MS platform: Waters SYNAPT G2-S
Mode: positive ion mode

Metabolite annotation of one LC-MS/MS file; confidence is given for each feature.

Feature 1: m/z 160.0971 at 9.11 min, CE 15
TOP (above 50% of base peak) | 100.076 [C5H10NO+ loss of C2H4O2],160.098 [C7H14NO3+ precursor]
HIGH (15-50%) | 114.091 [C6H12NO+ loss of CH2O2]
LOW (below 4%) | 101.080,102.081
Best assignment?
Ion C7H14NO3+, likely [M+H]+ of C7H13NO3; structure open. (p = 0.97)

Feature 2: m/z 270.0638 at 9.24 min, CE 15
TOP (above 50% of base peak) | 138.022 [C3H8NO3S+]
HIGH (15-50%) | 112.039 [C5H6NO2+],120.012 [C3H6NO2S+],126.023,204.032 [C7H10NO4S+ loss of CH6O3],252.054 [C8H14NO6S+ loss of H2O]
MID (4-15%) | 108.012 [C2H6NO2S+],164.038 [C5H10NO3S+],168.033 [C4H10NO4S+],192.032 [C6H10NO4S+ loss of C2H6O3]
Identity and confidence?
The ion is C8H16NO7S+. (p = 0.97).
Structure candidates for C8H17NO8S [M+H-H2O]+, most likely first: O=C(CNCCS(=O)(=O)O)C(O)C(O)C(O)CO (36%); other (64%)

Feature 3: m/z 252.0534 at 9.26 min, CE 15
TOP (above 50% of base peak) | 112.039 [C5H6NO2+]
HIGH (15-50%) | 122.060 [C7H8NO+],204.033 [C7H10NO4S+ loss of CH4O2]
MID (4-15%) | 108.995 [C2H5O3S+],120.011 [C3H6NO2S+],124.088,126.026,143.056,164.038 [C5H10NO3S+ loss of C3H4O3],180.032 [C5H10NO4S+ loss of C3H4O2]
Which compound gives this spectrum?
The ion is C8H14NO6S+. Another ion of the same compound would help confirm this. (p = 0.95)

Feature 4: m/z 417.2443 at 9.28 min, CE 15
TOP (above 50% of base peak) | 417.244 [C17H33N6O6+ precursor]
HIGH (15-50%) | 158.093 [C6H12N3O2+],175.119 [C6H15N4O2+],271.177 [C12H23N4O3+]
MID (4-15%) | 112.087 [C5H10N3+],116.071 [C5H10NO2+],130.097 [C5H12N3O+],138.090 [C6H10N4+•],156.113 [C7H14N3O+],399.234 [C17H31N6O5+ loss of H2O]
Which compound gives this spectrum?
Ion C17H33N6O6+, likely [M+H]+ of C17H32N6O6; structure open. Class: Polypeptides. (p = 0.98)

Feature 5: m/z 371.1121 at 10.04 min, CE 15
TOP (above 50% of base peak) | 136.062 [C5H6N5+]
HIGH (15-50%) | 176.875
MID (4-15%) | 119.036 [C5H3N4+],137.067,178.872,218.047
LOW (below 4%) | 120.011,154.032
What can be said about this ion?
Ion C13H19N6O5S+, likely [M+H]+ of C13H18N6O5S; structure open. Class: 5'-deoxyribonucleosides. (p = 0.99).
Structure candidates for C13H18N6O5S [M+H]+, most likely first: s-adenosyl-l-cysteine, Nc1ncnc2c1ncn2C1OC(CSCC(N)C(=O)O)C(O)C1O (55%); other (45%)

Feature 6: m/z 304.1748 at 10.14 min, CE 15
TOP (above 50% of base peak) | 125.060 [C7H9O2+]
HIGH (15-50%) | 144.102 [C7H14NO2+],304.174 [C14H26NO6+ precursor]
MID (4-15%) | 115.075 [C6H11O2+],126.063,143.070 [C7H11O3+],227.090 [C11H15O5+ loss of C3H11NO]
LOW (below 4%) | 107.049,199.097,212.235
Which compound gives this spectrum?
The ion is C14H26NO6+. (p = 0.99)

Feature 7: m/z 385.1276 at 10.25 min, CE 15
TOP (above 50% of base peak) | 136.062 [C5H6N5+]
HIGH (15-50%) | 134.027 [C4H8NO2S+]
MID (4-15%) | 119.035 [C5H3N4+],137.065
What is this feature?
S-adenosylhomocysteine, Nc1ncnc2c1ncn2C1OC(CSCCC(N)C(=O)O)C(O)C1O or a close isomer (C14H20N6O5S, [M+H]+). Class: 5'-deoxyribonucleosides. (p = 0.97).
Structure candidates for C14H20N6O5S [M+H]+, most likely first: S-adenosylhomocysteine, Nc1ncnc2c1ncn2C1OC(CSCCC(N)C(=O)O)C(O)C1O (40%); other (60%)

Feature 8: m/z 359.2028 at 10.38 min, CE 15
TOP (above 50% of base peak) | 158.093 [C6H12N3O2+],175.119 [C6H15N4O2+],359.202 [C14H27N6O5+ precursor]
HIGH (15-50%) | 112.087 [C5H10N3+],114.066 [C4H8N3O+],115.087 [C5H11N2O+],116.071 [C5H10NO2+],130.098 [C5H12N3O+],229.130 [C9H17N4O3+]
MID (4-15%) | 186.123
Best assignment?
Ion C14H27N6O5+, likely [M+H]+ of C14H26N6O5; structure open. (p = 0.91)

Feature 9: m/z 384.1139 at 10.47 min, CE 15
TOP (above 50% of base peak) | 136.062 [C5H6N5+],162.077 [C7H8N5+],252.073 [C9H10N5O4+]
HIGH (15-50%) | 134.026,188.058 [C10H8N2O2+•],222.988,264.998
MID (4-15%) | 119.035 [C5H3N4+],192.051,234.061
Identity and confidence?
Level 3: C14H17N5O8 | [M+H]+ | S-N6-succinyladenosine or isomer | O=C(O)CC(Nc1ncnc2c1ncn2C1OC(CO)C(O)C1O)C(=O)O

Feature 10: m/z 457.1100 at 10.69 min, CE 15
TOP (above 50% of base peak) | 243.088 [C12H11N4O2+],359.135 [C17H19N4O5+ loss of H3PO4],439.100 [C17H20N4O8P+ loss of H2O]
HIGH (15-50%) | 172.087 [C10H10N3+],198.066 [C11H8N3O+],341.123,396.091,421.088,440.105
MID (4-15%) | 244.091
Which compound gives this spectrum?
Ion C17H22N4O9P+, likely [M+H]+ of C17H21N4O9P; structure open. Class: Pteridines and derivatives. (p = 0.97).
Structure candidates for C17H21N4O9P [M+H]+, most likely first: flavin mononucleotide, Cc1cc2nc3c(O)nc(=O)nc-3n(CC(O)C(O)C(O)COP(=O)(O)O)c2cc1C (29%); Cc1cc2nc3c(=O)[nH]c(=O)nc-3n(CC(O)C(O)C(CO)OP(=O)(O)O)c2cc1C (6%); Cc1ccc2c(nc3c(=O)[nH]c(=O)nc-3n2CC(O)C(O)C(O)COP(=O)(O)O)c1C (6%); Cc1cc2nc3c(=O)[nH]c(=O)nc-3n(CC(O)C(OP(=O)(O)O)C(O)CO)c2cc1C (6%); Cc1cc2nc3c(=O)n(P(=O)(O)O)c(=O)nc-3n(CC(O)C(O)C(O)CO)c2cc1C (5%); other (48%)

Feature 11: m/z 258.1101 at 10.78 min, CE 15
TOP (above 50% of base peak) | 104.107 [C5H14NO+],125.000 [C2H6O4P+]
HIGH (15-50%) | 166.063 [C5H13NO3P+ loss of C3H8O3],184.073 [C5H15NO4P+ loss of C3H6O2]
LOW (below 4%) | 105.111
Annotation?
The ion is C8H21NO6P+. Class: Glycerophospholipids. (p = 1.00)

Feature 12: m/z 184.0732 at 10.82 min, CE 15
TOP (above 50% of base peak) | 125.000 [C2H6O4P+ loss of C3H9N]
HIGH (15-50%) | 184.073 [C5H15NO4P+ precursor]
MID (4-15%) | 104.108,126.004,166.062
LOW (below 4%) | 127.003
Identity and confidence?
The ion is C5H15NO4P+. (p = 1.00)

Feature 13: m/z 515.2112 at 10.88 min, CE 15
TOP (above 50% of base peak) | 104.107 [C5H14NO+],258.110 [C8H21NO6P+]
MID (4-15%) | 105.111,125.000 [C2H6O4P+],166.063 [C5H13NO3P+],184.073 [C5H15NO4P+],259.114
Best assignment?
The ion is C16H41N2O12P2+. Class: Glycerophospholipids. (p = 0.95)

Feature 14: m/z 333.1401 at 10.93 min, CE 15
TOP (above 50% of base peak) | 115.087 [C5H11N2O+],116.071 [C5H10NO2+],158.081 [C7H12NO3+],333.140 [C12H21N4O7+ precursor]
HIGH (15-50%) | 113.071 [C5H9N2O+],114.055 [C5H8NO2+],157.097 [C7H13N2O2+],158.093 [C6H12N3O2+],159.077 [C6H11N2O3+],164.082 [C8H10N3O+]
Identity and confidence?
Ion C12H21N4O7+, likely [M+H]+ of C12H20N4O7; structure open. (p = 0.98).
Structure candidates for C12H20N4O7 [M+H]+, most likely first: CC(=O)NC(CCCNC(=N)NC(CC(=O)O)C(=O)O)C(=O)O (in silico) (22%); other (78%)

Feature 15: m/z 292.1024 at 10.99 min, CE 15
TOP (above 50% of base peak) | 112.040 [C5H6NO2+],114.055 [C5H8NO2+],130.050 [C5H8NO3+],134.060 [C8H8NO+],208.060 [C10H10NO4+ loss of CH8O4]
HIGH (15-50%) | 126.055 [C6H8NO2+],162.055 [C9H8NO2+],180.066 [C9H10NO3+],226.072,228.085
Annotation?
The ion is C11H18NO8+. (p = 0.97)

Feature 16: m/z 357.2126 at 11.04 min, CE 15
TOP (above 50% of base peak) | 229.154 [C11H21N2O3+],357.212 [C16H29N4O5+ precursor]
HIGH (15-50%) | 142.087 [C7H12NO2+],152.071 [C8H10NO2+],298.141 [C13H20N3O5+ loss of C3H9N],340.187 [C16H26N3O5+ loss of NH3]
MID (4-15%) | 127.034,129.101 [C6H13N2O+],168.090 [C8H12N2O2+•],252.135 [C12H18N3O3+]
Best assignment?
Tentative composition C16H29N4O5+. (p = 0.80)

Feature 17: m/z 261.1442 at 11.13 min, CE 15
TOP (above 50% of base peak) | 215.139 [C10H19N2O3+ loss of CH2O2]
HIGH (15-50%) | 261.144 [C11H21N2O5+ precursor]
MID (4-15%) | 100.076 [C5H10NO+],216.142
LOW (below 4%) | 138.055,155.118
What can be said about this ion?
Ion C11H21N2O5+, likely [M+H]+ of C11H20N2O5; structure open. (p = 0.76)

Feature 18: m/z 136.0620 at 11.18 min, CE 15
TOP (above 50% of base peak) | 119.035 [C5H3N4+ loss of NH3]
HIGH (15-50%) | 136.062 [C5H6N5+ precursor]
MID (4-15%) | 109.049,120.039
Best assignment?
The ion is C5H6N5+. Class: Imidazopyrimidines. May be an in-source fragment. (p = 0.98)

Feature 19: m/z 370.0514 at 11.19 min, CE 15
TOP (above 50% of base peak) | 136.062 [C5H6N5+],158.044,250.093
HIGH (15-50%) | 120.966
MID (4-15%) | 119.010 [C5H4NaO2+],119.035,234.998,251.095,272.075 [C10H11N5NaO3+ loss of H3PO4],370.050 [C10H14N5NaO7P+ precursor]
What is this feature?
C10H14N5O7P, [M+Na]+: adenosine 5'-monophosphate or an isomer (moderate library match). Nc1ncnc2c1ncn2C1OC(COP(=O)(O)O)C(O)C1O. Class: Nucleosides, nucleotides, and analogues > Purine nucleotides.

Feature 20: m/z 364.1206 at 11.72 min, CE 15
TOP (above 50% of base peak) | 143.032 [C4H8NaO4+]
HIGH (15-50%) | 244.079 [C8H15NNaO6+],364.121 [C12H23NNaO10+ precursor]
MID (4-15%) | 124.038 [C4H7NNaO2+],245.084
LOW (below 4%) | 144.036,305.086
Which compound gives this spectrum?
Ion C12H23NNaO10+, likely [M+Na]+ of C12H23NO10; structure open. (p = 0.99)

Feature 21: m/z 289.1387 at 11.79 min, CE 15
TOP (above 50% of base peak) | 137.071 [C7H9N2O+],199.108 [C9H15N2O3+ loss of C3H6O3],289.139 [C12H21N2O6+ precursor]
HIGH (15-50%) | 109.076 [C6H9N2+],138.076,139.087 [C7H11N2O+],149.071 [C8H9N2O+],165.067,198.100 [C9H14N2O3+•],229.118 [C10H17N2O4+ loss of C2H4O2]
Identity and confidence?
Formula only (level 4): C12H20N2O6, [M+H]+.

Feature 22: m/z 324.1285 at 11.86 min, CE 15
TOP (above 50% of base peak) | 108.044 [C6H6NO+],110.060 [C6H8NO+],112.051,126.055 [C6H8NO2+],138.055 [C7H8NO2+],144.066 [C6H10NO3+],156.065 [C7H10NO3+],228.087 [C10H14NO5+ loss of C2H8O4],240.087 [C11H14NO5+ loss of CH8O4],288.107 [C12H18NO7+ loss of 2 H2O]
Annotation?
The ion is C12H22NO9+. (p = 0.97)

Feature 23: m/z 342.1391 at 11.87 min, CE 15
TOP (above 50% of base peak) | 144.065 [C6H10NO3+],162.077 [C6H12NO4+],240.087 [C11H14NO5+],288.108 [C12H18NO7+ loss of 3 H2O],306.118 [C12H20NO8+ loss of 2 H2O]
HIGH (15-50%) | 109.028 [C6H5O2+],126.055 [C6H8NO2+],127.039 [C6H7O3+],156.066 [C7H10NO3+],186.077 [C8H12NO4+]
Annotation?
Ion C12H24NO10+, likely [M+H]+ of C12H23NO10; structure open. (p = 0.96).
Structure candidates for C12H23NO10 [M+H]+, most likely first: O=C(CNC1C(O)OC(CO)C(O)C1O)C(O)C(O)C(O)CO (10%); O=CC(NCC(=O)C(O)C(O)C(O)CO)C(O)C(O)C(O)CO (in silico) (6%); other (84%)

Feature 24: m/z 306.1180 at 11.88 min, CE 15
TOP (above 50% of base peak) | 110.061 [C6H8NO+],126.055 [C6H8NO2+],138.055 [C7H8NO2+],240.087 [C11H14NO5+ loss of CH6O3],288.109
HIGH (15-50%) | 112.040 [C5H6NO2+],130.050 [C5H8NO3+],156.065 [C7H10NO3+],174.076 [C7H12NO4+],208.061 [C10H10NO4+ loss of C2H10O4]
Best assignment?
The ion is C12H20NO8+. (p = 0.92).
Structure candidates for C12H23NO10 [M+H-2H2O]+, most likely first: O=C(CNC1C(O)OC(CO)C(O)C1O)C(O)C(O)C(O)CO (11%); other (89%)

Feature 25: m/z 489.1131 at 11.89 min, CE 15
TOP (above 50% of base peak) | 184.074 [C5H15NO4P+ phosphocholine head group]
HIGH (15-50%) | 264.039
MID (4-15%) | 125.000 [C2H6O4P+],166.063 [C5H13NO3P+],185.077,360.060
LOW (below 4%) | 265.042
What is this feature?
Putatively Citicoline (C14H26N4O11P2, [M+H]+): C[N+](C)(C)CCOP(=O)([O-])OP(=O)(O)OCC1OC(n2ccc(N)nc2=O)C(O)C1O. Class: Nucleosides, nucleotides, and analogues / Pyrimidine nucleotides.

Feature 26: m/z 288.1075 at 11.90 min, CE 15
TOP (above 50% of base peak) | 126.055 [C6H8NO2+]
HIGH (15-50%) | 108.045 [C6H6NO+],110.060 [C6H8NO+],122.060 [C7H8NO+],138.054 [C7H8NO2+],240.086 [C11H14NO5+ loss of CH4O2],270.097 [C12H16NO6+ loss of H2O]
MID (4-15%) | 111.044 [C6H7O2+],112.038,134.060 [C8H8NO+]
Annotation?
The ion is C12H18NO7+. (p = 0.99)

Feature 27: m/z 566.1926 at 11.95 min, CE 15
TOP (above 50% of base peak) | 437.151,566.193 [C30H25FN7O4+ precursor]
HIGH (15-50%) | 142.086 [C7H12NO2+],177.033,184.096,293.099,438.154
MID (4-15%) | 231.043,288.064,434.132
Identity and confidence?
The ion is best explained as C30H25FN7O4+.

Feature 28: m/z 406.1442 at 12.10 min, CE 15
TOP (above 50% of base peak) | 130.050 [C5H8NO3+],148.060 [C5H10NO4+],168.066 [C8H10NO3+]
HIGH (15-50%) | 102.055 [C4H8NO2+],122.060 [C7H8NO+],195.077 [C9H11N2O3+],196.061 [C9H10NO4+],241.081 [C10H13N2O5+]
MID (4-15%) | 214.071 [C9H12NO5+],242.065 [C10H12NO6+]
Identity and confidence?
Ion C15H24N3O10+, likely [M+H]+ of C15H23N3O10; structure open. Class: Carboxylic acids and derivatives. (p = 0.99).
Structure candidates for C15H23N3O10 [M+H]+, most likely first: H-gamma-Glu-gamma-Glu-Glu-OH, NC(CCC(=O)NC(CCC(=O)NC(CCC(=O)O)C(=O)O)C(=O)O)C(=O)O (44%); H-Glu-Glu-Glu-OH, NC(CCC(=O)O)C(=O)NC(CCC(=O)O)C(=O)NC(CCC(=O)O)C(=O)O (3%); other (53%)

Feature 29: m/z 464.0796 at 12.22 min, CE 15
TOP (above 50% of base peak) | 252.073
HIGH (15-50%) | 162.078 [C7H8N5+],192.052 [C7H6N5O2+]
MID (4-15%) | 136.062 [C5H6N5+ protonated adenine],148.062,188.057 [C8H6N5O+],206.067 [C8H8N5O2+],234.062,253.075
LOW (below 4%) | 163.080
Identity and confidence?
Level 2: 2-[[9-[(2S,3S,4R,5R)-3,4-dihydroxy-5-(phosphonooxymethyl)oxolan-2-yl]purin-6-yl]amino]butanedioic acid | C14H18N5O11P | [M+H]+ | O=C(O)CC(Nc1ncnc2c1ncn2C1OC(COP(=O)(O)O)C(O)C1O)C(=O)O

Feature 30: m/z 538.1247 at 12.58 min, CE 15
TOP (above 50% of base peak) | 231.044
HIGH (15-50%) | 185.038
MID (4-15%) | 109.076 [C6H9N2+],155.082 [C7H11N2O2+],199.071 [C8H11N2O4+],232.046,265.031,409.083 [C13H21N4O7S2+],538.128 [C18H28N5O10S2+ precursor]
LOW (below 4%) | 153.066
What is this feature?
Ion C18H28N5O10S2+, likely [M+H]+ of C18H27N5O10S2; structure open. Class: Carboxylic acids and derivatives. (p = 0.94)

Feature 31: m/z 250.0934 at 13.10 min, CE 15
TOP (above 50% of base peak) | 134.060 [C8H8NO+],136.062 [C5H6N5+]
HIGH (15-50%) | 106.065 [C7H8N+],136.066,178.099,250.092 [C10H12N5O3+ precursor]
MID (4-15%) | 119.035 [C5H3N4+],124.073 [C5H8N4+•],162.081,163.084
Identity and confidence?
The ion is C10H12N5O3+. May be an in-source fragment. (p = 0.98)

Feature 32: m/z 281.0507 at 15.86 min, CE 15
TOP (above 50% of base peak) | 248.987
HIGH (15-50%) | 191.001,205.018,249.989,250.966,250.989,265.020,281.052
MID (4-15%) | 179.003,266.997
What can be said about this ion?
Unknown.

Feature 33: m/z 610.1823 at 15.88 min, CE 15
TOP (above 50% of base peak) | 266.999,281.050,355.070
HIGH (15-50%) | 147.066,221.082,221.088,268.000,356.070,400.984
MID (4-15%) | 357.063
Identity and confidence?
No confident match or formula.

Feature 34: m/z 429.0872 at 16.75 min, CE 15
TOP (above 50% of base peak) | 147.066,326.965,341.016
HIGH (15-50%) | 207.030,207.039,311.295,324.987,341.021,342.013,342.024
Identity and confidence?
No annotation.

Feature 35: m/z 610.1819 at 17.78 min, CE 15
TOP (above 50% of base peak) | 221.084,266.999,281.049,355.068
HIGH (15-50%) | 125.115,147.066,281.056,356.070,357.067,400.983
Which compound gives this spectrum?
No confident match or formula.

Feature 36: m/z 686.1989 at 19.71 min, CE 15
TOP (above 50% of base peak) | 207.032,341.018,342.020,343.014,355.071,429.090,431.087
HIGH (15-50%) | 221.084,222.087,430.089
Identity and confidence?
Unassigned.

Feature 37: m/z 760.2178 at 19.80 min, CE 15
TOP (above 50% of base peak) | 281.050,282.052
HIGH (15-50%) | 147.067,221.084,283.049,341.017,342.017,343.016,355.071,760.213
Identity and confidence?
No annotation.

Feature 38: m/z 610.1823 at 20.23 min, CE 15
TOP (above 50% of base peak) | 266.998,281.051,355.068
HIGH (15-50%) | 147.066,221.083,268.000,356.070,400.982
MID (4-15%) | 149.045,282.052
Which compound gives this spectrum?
No annotation.
